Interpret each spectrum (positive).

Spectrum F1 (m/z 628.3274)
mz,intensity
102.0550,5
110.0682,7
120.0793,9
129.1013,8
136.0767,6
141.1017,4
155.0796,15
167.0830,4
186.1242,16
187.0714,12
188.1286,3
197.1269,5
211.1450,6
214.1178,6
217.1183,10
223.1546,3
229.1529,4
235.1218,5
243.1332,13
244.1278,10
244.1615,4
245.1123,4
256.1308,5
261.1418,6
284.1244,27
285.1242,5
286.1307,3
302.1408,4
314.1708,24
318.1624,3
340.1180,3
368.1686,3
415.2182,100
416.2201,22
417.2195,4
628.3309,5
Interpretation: Ion C27H46N7O10+, likely [M+H]+ of C27H45N7O10; structure open. (p = 0.93). RT = 4.2 min.
Peak formulas, by exact mass: 102.0550: C4H8NO2+; 120.0793: C8H10N+; 129.1013: C6H13N2O+; 141.1017: C7H13N2O+; 155.0796: C7H11N2O2+; 186.1242: C13H16N+; 197.1269: C10H17N2O2+; 211.1450: C16H19+; 214.1178: C9H16N3O3+; 229.1529: C11H21N2O3+; 235.1218: C16H15N2+
Structure candidates for C27H45N7O10 [M+H]+, most likely first: CCC(C)C(NC(=O)C(CCC(=O)O)NC(=O)CNC(=O)C1CCCN1C(=O)C(NC(=O)C(N)CC(N)=O)C(C)C)C(=O)O (in silico) 0.08; CC(C)CC(NC(=O)C(CCC(=O)O)NC(=O)CNC(=O)C1CCCN1C(=O)C(NC(=O)C(N)CC(N)=O)C(C)C)C(=O)O (in silico) 0.03; none of these 0.89

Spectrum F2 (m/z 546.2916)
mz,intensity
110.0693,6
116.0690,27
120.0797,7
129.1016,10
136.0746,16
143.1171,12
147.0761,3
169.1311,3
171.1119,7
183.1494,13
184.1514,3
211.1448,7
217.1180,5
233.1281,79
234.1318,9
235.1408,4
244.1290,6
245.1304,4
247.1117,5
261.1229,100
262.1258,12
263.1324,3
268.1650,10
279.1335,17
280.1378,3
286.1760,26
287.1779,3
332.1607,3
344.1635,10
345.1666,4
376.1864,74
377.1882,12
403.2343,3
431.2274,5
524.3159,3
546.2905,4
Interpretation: Ion C27H40N5O7+, likely [M+H]+ of C27H39N5O7; structure open. Likely class: Polypeptides. (p = 0.96). RT = 4.3 min.
Peak formulas, by exact mass: 110.0693: C5H8N3+; 116.0690: C5H10NO2+; 120.0797: C8H10N+; 129.1016: C6H13N2O+; 136.0746: C8H10NO+; 143.1171: C7H15N2O+; 171.1119: C8H15N2O2+; 183.1494: C10H19N2O+; 211.1448: C16H19+; 245.1304: C19H17+; 247.1117: C18H15O+; 344.1635: C16H26NO7+; 546.2905: C27H40N5O7+ precursor
Structure candidates for C27H39N5O7 [M+H]+, most likely first: CC(N)C(=O)NC(C(=O)N1CCCC1C(=O)NC(Cc1ccc(O)cc1)C(=O)N1CCCC1C(=O)O)C(C)C 0.09; CCC(C)C(NC(=O)CN)C(=O)N1CCCC1C(=O)NC(Cc1ccc(O)cc1)C(=O)N1CCCC1C(=O)O (in silico) 0.03; none of these 0.88

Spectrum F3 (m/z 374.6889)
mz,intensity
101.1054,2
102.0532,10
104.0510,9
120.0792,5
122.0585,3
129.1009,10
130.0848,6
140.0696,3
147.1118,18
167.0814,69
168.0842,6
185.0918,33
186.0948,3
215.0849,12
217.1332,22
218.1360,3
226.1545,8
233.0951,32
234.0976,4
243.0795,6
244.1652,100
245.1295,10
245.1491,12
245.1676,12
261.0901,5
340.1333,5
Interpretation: No annotation. RT = 4.3 min

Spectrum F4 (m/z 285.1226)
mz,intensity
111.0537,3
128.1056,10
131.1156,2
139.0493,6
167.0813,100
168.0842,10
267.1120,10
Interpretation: Best ion formula, uncertain: C16H17N2O3+. (p = 0.51). RT = 5.2 min.
Peak formulas, by exact mass: 139.0493: C6H7N2O2+; 167.0813: C8H11N2O2+; 267.1120: C16H15N2O2+

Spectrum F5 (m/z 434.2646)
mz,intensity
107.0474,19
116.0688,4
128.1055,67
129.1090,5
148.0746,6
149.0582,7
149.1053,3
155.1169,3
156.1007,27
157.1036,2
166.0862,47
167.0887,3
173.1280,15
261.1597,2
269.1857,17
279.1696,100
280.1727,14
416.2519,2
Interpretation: Ion C23H36N3O5+, likely [M+H]+ of C23H35N3O5; structure open. (p = 0.99). RT = 5.7 min.
Peak formulas, by exact mass: 107.0474: C7H7O+; 128.1055: C7H14NO+; 148.0746: C9H10NO+; 149.0582: C9H9O2+; 156.1007: C8H14NO2+; 166.0862: C9H12NO2+; 173.1280: C8H17N2O2+
Structure candidates for C23H35N3O5 [M+H]+, most likely first: CC(=O)NC(CC(C)C)C(=O)NC(CC(C)C)C(=O)NC(C=O)Cc1ccc(O)cc1 (in silico) 0.13; none of these 0.87

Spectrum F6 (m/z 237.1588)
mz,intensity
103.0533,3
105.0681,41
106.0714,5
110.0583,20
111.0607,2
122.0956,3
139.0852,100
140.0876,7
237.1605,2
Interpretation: Ion C13H21N2O2+, likely [M+H]+ of C13H20N2O2; structure open. (p = 0.96). RT = 5.9 min.
Peak formulas, by exact mass: 105.0681: C8H9+; 110.0583: C6H8NO+; 139.0852: C7H11N2O+
Structure candidates for C13H20N2O2 [M+H]+, most likely first: Pyrrolizixenamide A, CCCCCC(=O)NC1=CC(=O)C2CCCN12 0.14; CCC(CC)C(=O)N1CCc2c(C)noc2C1 0.05; Cc1noc2c1CCN(C(=O)CC(C)(C)C)C2 0.04; none of these 0.77

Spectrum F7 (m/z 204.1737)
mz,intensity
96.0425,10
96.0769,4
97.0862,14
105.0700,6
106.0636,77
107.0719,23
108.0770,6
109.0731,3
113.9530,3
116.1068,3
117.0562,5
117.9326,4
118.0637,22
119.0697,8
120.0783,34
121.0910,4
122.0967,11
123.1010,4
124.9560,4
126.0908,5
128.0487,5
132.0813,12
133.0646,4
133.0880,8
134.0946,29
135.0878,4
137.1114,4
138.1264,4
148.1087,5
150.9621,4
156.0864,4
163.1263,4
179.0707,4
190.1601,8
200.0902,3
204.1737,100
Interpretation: Ion formula C14H22N+; adduct and structure open. (p = 0.99). RT = 6.3 min.
Peak formulas, by exact mass: 105.0700: C8H9+; 106.0636: C7H8N+; 118.0637: C8H8N+; 120.0783: C8H10N+; 122.0967: C8H12N+; 132.0813: C9H10N+; 134.0946: C9H12N+; 138.1264: C9H16N+; 204.1737: C14H22N+ precursor

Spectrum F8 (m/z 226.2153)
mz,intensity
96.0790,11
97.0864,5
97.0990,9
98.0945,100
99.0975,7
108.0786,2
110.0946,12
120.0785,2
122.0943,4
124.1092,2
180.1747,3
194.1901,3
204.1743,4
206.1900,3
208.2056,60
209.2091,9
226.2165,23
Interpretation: Ion formula C14H28NO+; adduct and structure open. (p = 1.00). RT = 6.4 min.
Peak formulas, by exact mass: 96.0790: C6H10N+; 97.0990: C7H13+; 98.0945: C6H12N+; 110.0946: C7H12N+; 122.0943: C8H12N+; 208.2056: C14H26N+; 226.2165: C14H28NO+ precursor

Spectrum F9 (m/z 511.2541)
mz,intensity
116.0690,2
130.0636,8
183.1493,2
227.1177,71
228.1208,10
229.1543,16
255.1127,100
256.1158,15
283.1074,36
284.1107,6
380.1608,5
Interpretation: Ion C27H35N4O6+, likely [M+H]+ of C27H34N4O6; structure open. (p = 0.96). RT = 6.4 min.
Peak formulas, by exact mass: 130.0636: C9H8N+; 227.1177: C14H15N2O+; 283.1074: C16H15N2O3+

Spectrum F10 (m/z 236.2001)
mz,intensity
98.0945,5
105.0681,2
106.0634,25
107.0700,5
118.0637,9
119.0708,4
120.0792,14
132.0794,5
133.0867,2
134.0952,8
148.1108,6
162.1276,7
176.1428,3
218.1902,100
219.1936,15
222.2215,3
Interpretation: Ion C15H26NO+, likely [M+H]+ of C15H25NO; structure open. (p = 0.98). RT = 6.9 min.
Peak formulas, by exact mass: 98.0945: C6H12N+; 106.0634: C7H8N+; 118.0637: C8H8N+; 120.0792: C8H10N+; 134.0952: C9H12N+; 148.1108: C10H14N+; 162.1276: C11H16N+; 218.1902: C15H24N+

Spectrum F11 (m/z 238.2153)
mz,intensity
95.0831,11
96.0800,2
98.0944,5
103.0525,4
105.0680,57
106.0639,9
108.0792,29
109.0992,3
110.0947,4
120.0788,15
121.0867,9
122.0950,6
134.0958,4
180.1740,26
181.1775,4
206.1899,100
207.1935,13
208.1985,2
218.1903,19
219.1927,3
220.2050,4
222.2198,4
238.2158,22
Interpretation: Ion formula C15H28NO+; adduct and structure open. (p = 0.99). RT = 7.1 min.
Peak formulas, by exact mass: 95.0831: C7H11+; 98.0944: C6H12N+; 103.0525: C8H7+; 105.0680: C8H9+; 106.0639: C7H8N+; 108.0792: C7H10N+; 110.0947: C7H12N+; 120.0788: C8H10N+; 122.0950: C8H12N+; 180.1740: C12H22N+; 206.1899: C14H24N+; 220.2050: C15H26N+; 238.2158: C15H28NO+ precursor

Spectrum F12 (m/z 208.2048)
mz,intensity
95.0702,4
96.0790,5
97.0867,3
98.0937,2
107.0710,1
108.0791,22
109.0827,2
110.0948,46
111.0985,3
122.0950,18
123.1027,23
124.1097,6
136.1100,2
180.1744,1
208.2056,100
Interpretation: Ion C14H26N+, likely [M+H]+ of C14H25N; structure open. (p = 0.94). RT = 7.2 min.
Peak formulas, by exact mass: 96.0790: C6H10N+; 108.0791: C7H10N+; 110.0948: C7H12N+; 122.0950: C8H12N+; 124.1097: C8H14N+; 136.1100: C9H14N+; 208.2056: C14H26N+ precursor
Structure candidates for C14H25N [M+H]+, most likely first: Koreenceine A, CCCCCCCC=CC1=NCCCC1 0.43; none of these 0.57

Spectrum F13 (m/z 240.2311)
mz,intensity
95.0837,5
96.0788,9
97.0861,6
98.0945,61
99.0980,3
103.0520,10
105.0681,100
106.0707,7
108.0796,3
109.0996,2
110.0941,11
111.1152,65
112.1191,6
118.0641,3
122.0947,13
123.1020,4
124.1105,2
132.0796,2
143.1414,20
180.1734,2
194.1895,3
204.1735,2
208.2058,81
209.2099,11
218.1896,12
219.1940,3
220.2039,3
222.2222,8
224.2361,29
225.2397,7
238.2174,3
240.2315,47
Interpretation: Ion formula C15H30NO+; adduct and structure open. (p = 0.99). RT = 7.3 min.
Peak formulas, by exact mass: 95.0837: C7H11+; 96.0788: C6H10N+; 98.0945: C6H12N+; 105.0681: C8H9+; 110.0941: C7H12N+; 111.1152: C8H15+; 122.0947: C8H12N+; 143.1414: C9H19O+; 208.2058: C14H26N+; 240.2315: C15H30NO+ precursor

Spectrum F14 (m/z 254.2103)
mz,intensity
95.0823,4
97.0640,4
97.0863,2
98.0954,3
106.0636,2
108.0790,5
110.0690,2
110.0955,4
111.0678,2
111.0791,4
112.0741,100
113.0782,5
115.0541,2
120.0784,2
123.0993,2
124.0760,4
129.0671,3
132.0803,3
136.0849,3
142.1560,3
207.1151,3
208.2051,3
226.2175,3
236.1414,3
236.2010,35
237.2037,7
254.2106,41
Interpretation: Ion formula C15H28NO2+; adduct and structure open. (p = 1.00). RT = 7.5 min.
Peak formulas, by exact mass: 97.0640: C6H9O+; 108.0790: C7H10N+; 110.0955: C7H12N+; 111.0791: C7H11O+; 112.0741: C6H10NO+; 236.2010: C15H26NO+; 254.2106: C15H28NO2+ precursor

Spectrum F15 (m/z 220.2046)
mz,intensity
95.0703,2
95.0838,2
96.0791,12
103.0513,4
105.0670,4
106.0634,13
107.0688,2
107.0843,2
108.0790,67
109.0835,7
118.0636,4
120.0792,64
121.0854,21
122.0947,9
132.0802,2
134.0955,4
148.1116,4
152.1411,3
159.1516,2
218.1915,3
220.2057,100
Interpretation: Ion formula C15H26N+; adduct and structure open. (p = 0.99). RT = 7.7 min.
Peak formulas, by exact mass: 96.0791: C6H10N+; 106.0634: C7H8N+; 108.0790: C7H10N+; 120.0792: C8H10N+; 122.0947: C8H12N+; 134.0955: C9H12N+; 148.1116: C10H14N+; 220.2057: C15H26N+ precursor

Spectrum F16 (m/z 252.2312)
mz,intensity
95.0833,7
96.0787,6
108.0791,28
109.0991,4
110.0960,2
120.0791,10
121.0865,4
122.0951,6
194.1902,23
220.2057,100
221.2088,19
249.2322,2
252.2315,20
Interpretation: Ion formula C16H30NO+; adduct and structure open. (p = 0.99). RT = 7.7 min.
Peak formulas, by exact mass: 95.0833: C7H11+; 96.0787: C6H10N+; 108.0791: C7H10N+; 109.0991: C8H13+; 120.0791: C8H10N+; 122.0951: C8H12N+; 194.1902: C13H24N+; 220.2057: C15H26N+; 252.2315: C16H30NO+ precursor

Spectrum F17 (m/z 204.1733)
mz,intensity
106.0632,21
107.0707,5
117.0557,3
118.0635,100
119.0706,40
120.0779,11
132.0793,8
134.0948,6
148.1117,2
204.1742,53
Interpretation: Ion formula C14H22N+; adduct and structure open. (p = 1.00). RT = 7.7 min.
Peak formulas, by exact mass: 106.0632: C7H8N+; 118.0635: C8H8N+; 120.0779: C8H10N+; 132.0793: C9H10N+; 134.0948: C9H12N+; 204.1742: C14H22N+ precursor

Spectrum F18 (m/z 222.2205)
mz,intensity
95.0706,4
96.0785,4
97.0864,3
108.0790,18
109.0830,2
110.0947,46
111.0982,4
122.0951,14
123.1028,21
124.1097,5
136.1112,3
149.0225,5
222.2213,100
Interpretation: Ion C15H28N+, likely [M+H]+ of C15H27N; structure open. (p = 0.91). RT = 7.8 min.
Peak formulas, by exact mass: 96.0785: C6H10N+; 108.0790: C7H10N+; 110.0947: C7H12N+; 122.0951: C8H12N+; 124.1097: C8H14N+; 136.1112: C9H14N+; 222.2213: C15H28N+ precursor
Structure candidates for C15H27N [M+H]+, most likely first: CCCCCCCCC=CC1=NCCCC1 (in silico) 0.13; none of these 0.87

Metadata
Organism or sample type: Xenorhabdus
Mass spectrometer: impact
Preparation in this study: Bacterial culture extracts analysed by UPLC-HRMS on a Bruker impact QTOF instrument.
Dataset: Xenorhabdus Photorhabdus GoetheUni
Accession: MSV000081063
